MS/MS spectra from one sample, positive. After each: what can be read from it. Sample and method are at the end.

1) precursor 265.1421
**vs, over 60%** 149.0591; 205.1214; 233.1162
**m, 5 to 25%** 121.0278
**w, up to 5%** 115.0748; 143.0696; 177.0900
The ion is C15H21O4+. Class: Organooxygen compounds. Retention time: 9.6 min.

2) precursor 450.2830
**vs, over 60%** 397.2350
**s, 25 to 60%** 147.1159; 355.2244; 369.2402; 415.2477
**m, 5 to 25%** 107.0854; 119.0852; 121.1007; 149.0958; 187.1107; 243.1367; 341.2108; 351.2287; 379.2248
C25H40NO6+; most likely C25H36O6 as [M+NH4]+. No structure assigned. Retention time: 9.7 min.

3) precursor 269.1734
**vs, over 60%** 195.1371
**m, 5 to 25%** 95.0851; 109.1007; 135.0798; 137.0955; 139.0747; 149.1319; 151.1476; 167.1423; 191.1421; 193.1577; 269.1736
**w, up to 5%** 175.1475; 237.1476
C15H25O4+; most likely C15H24O4 as [M+H]+. No structure assigned. Retention time: 9.8 min.

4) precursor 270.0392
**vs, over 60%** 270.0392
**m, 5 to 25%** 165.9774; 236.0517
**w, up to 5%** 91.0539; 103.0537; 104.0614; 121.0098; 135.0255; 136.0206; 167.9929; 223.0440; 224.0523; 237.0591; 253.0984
C15H12NS2+; most likely C15H11NS2 as [M+H]+. No structure assigned. Class: Benzothiazoles. Retention time: 9.9 min.

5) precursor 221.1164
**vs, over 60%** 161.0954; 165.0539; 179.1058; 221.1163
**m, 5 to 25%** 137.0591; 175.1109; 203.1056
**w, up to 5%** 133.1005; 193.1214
The ion is C13H17O3+. Possibly formed in the source. Retention time: 10.3 min.

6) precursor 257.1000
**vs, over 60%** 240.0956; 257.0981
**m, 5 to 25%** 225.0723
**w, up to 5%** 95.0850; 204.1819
No confident match or formula. Retention time: 9.6 min.

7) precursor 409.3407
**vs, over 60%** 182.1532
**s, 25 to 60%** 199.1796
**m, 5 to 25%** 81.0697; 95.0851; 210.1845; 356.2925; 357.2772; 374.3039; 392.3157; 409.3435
The ion is C24H45N2O3+. Retention time: 9.8 min.

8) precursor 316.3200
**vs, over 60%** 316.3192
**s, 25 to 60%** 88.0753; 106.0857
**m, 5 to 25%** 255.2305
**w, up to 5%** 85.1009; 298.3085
The ion is C19H42NO2+. Class: Fatty Acyls. Retention time: 9.9 min.

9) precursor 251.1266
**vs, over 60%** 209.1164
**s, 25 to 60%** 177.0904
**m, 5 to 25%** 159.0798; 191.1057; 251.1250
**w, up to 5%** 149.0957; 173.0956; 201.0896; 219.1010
The ion is C14H19O4+. Retention time: 9.9 min.

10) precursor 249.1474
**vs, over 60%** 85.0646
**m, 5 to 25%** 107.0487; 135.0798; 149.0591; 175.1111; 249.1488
The ion is C15H21O3+. Retention time: 9.7 min.

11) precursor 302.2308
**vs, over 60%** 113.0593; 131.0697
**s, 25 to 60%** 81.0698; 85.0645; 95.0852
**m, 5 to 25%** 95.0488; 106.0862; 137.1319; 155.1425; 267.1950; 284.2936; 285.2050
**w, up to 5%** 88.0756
The ion is C16H32NO4+. Retention time: 9.8 min.

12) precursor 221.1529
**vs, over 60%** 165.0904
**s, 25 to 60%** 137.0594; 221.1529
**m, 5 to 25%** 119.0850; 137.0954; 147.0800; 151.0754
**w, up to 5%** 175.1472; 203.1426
The ion is C14H21O2+. Retention time: 10.2 min.

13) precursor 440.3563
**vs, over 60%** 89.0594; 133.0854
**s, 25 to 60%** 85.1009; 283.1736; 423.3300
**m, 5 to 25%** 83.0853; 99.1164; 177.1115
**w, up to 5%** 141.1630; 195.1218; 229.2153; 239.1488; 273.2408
C22H50NO7+; most likely C22H46O7 as [M+NH4]+. No structure assigned. Retention time: 10.1 min.
Possible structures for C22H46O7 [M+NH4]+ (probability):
CCCCCCCCCCOCCOCCOCCOCCOCCOCCO, p=45%
CC(C)CCCCCCCOCCOCCOCCOCCOCCOCCO, p=6%
none of these, p=49%

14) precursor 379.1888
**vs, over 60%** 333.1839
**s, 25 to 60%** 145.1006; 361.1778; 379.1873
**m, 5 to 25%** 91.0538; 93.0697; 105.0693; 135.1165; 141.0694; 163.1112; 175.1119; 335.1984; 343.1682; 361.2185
The ion is C24H27O4+. Retention time: 9.8 min.

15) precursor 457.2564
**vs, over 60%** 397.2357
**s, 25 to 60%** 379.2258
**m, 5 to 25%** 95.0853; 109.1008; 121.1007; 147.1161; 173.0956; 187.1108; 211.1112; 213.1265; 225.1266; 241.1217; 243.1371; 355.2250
The ion is C27H37O6+. Retention time: 10.0 min.

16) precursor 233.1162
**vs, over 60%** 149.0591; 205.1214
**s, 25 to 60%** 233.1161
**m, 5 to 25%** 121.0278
The ion is C14H17O3+. Class: Organooxygen compounds. Retention time: 9.6 min.

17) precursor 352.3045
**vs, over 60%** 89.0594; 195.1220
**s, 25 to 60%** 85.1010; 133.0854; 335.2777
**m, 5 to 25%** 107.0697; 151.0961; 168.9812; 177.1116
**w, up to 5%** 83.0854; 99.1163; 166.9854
C18H42NO5+; most likely C18H38O5 as [M+NH4]+. No structure assigned. Class: Organooxygen compounds. Retention time: 10.1 min.
Possible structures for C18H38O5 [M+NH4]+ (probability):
2-[2-[2-(2-decoxyethoxy)ethoxy]ethoxy]ethanol, CCCCCCCCCCOCCOCCOCCOCCO, p=37%
2-[2-[2-[2-(8-methylnonoxy)ethoxy]ethoxy]ethoxy]ethanol, CC(C)CCCCCCCOCCOCCOCCOCCO, p=5%
none of these, p=58%

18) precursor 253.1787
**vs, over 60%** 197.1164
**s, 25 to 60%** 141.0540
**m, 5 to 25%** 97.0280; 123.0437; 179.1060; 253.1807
C15H25O3+; most likely C15H24O3 as [M+H]+. No structure assigned. Retention time: 9.9 min.
Possible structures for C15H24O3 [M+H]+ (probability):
5,7-ditert-butyl-8-oxabicyclo[3.2.1]octane-3,6-dione, CC(C)(C)C1C(=O)C2(C(C)(C)C)CC(=O)CC1O2, p=9%
CC(C)(C)CC(=O)C=CC=CC(=O)OC(C)(C)C (in silico), p=4%
none of these, p=87%

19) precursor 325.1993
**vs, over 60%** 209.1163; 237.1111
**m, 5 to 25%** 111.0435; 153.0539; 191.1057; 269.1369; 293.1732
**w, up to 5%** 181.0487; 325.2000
Tentative composition C18H29O5+. Retention time: 10.1 min.

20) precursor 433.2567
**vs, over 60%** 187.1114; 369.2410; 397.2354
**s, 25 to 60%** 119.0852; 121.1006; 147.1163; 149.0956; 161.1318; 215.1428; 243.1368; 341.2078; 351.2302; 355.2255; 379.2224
The ion is C25H37O6+. Retention time: 9.7 min.

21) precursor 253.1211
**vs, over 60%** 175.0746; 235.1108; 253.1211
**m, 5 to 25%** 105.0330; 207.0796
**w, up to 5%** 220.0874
C17H17O2+; most likely C17H16O2 as [M+H]+. No structure assigned. Retention time: 9.8 min.

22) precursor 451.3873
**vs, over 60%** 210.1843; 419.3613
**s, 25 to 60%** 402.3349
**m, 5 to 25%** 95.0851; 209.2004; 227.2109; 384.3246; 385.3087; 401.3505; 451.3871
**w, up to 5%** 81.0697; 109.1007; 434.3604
The ion is C27H51N2O3+. Retention time: 10.5 min.

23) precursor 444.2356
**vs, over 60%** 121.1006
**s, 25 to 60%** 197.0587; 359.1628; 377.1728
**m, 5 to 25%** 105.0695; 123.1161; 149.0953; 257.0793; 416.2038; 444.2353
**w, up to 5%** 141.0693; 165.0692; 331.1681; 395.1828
The ion is C25H34NO6+. Retention time: 9.7 min.

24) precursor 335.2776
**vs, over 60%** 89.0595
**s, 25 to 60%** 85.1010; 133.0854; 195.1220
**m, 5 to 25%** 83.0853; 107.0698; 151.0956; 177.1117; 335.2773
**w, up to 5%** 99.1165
The ion is C18H39O5+. Class: Organooxygen compounds. Retention time: 10.1 min.

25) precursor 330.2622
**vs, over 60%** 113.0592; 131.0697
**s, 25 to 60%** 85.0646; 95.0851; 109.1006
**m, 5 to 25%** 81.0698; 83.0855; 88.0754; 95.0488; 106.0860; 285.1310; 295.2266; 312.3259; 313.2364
The ion is C18H36NO4+. Retention time: 10.4 min.

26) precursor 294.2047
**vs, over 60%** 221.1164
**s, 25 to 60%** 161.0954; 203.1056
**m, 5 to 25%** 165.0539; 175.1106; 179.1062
The ion is C17H28NO3+. Class: Benzene and substituted derivatives. Retention time: 10.4 min.

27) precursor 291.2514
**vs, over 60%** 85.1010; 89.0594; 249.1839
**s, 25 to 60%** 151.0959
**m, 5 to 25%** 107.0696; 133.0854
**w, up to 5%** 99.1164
C16H35O4+; most likely C16H34O4 as [M+H]+. No structure assigned. Class: Organooxygen compounds. Retention time: 10.1 min.
Possible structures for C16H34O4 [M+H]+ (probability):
2-[2-(2-decoxyethoxy)ethoxy]ethanol, CCCCCCCCCCOCCOCCOCCO, p=23%
2-[2-[2-(8-methylnonoxy)ethoxy]ethoxy]ethanol, CC(C)CCCCCCCOCCOCCOCCO, p=8%
none of these, p=69%

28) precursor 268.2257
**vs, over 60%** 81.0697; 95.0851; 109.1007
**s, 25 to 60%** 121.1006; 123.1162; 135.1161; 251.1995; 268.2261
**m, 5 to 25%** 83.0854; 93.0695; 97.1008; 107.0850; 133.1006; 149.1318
The ion is C16H30NO2+. Retention time: 9.7 min.

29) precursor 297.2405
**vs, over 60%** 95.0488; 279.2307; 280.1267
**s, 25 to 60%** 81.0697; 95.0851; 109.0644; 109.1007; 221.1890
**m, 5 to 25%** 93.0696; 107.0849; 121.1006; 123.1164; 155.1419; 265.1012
The ion is C18H33O3+. Retention time: 10.5 min.
Possible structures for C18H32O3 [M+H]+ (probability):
CCCCCCCCCCC(=O)CCC(=O)CCC(C)=O (in silico), p=10%
octadecane-3,6,9-trione, CCCCCCCCCC(=O)CCC(=O)CCC(=O)CC, p=3%
none of these, p=87%

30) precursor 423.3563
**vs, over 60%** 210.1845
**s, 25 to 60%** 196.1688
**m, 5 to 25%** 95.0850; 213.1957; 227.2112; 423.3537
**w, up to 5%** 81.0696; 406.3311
The ion is C25H47N2O3+. Retention time: 10.0 min.

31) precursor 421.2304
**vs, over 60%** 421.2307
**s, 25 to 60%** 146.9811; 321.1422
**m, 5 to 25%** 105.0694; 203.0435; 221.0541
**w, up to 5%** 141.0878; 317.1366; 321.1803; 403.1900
C18H39NaO7P+; most likely C18H39O7P as [M+Na]+. No structure assigned. Class: Organic phosphoric acids and derivatives. Retention time: 10.4 min.
Possible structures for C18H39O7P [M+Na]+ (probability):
Tri(butoxyethyl)phosphate, CCCCOCCOP(=O)(OCCOCCCC)OCCOCCCC, p=17%
none of these, p=83%

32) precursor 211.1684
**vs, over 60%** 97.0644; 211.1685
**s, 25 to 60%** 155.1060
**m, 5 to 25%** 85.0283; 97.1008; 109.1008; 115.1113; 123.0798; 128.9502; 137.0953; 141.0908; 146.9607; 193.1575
The ion is C13H23O2+. Retention time: 9.9 min.

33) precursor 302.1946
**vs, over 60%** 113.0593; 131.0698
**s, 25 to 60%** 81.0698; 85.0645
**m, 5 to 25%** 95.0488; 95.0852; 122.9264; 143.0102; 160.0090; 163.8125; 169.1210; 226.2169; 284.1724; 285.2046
The ion is C15H28NO5+. Retention time: 10.0 min.

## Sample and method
Source given for the study: environmental samples
MS platform: Q Exactive
Extract: solid phase extraction (PPL), methanol
Material: soil dissolved organic matter
Setting: Amazon rain-forest soil
Method: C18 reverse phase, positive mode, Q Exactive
Project: Soil DOM
Keywords: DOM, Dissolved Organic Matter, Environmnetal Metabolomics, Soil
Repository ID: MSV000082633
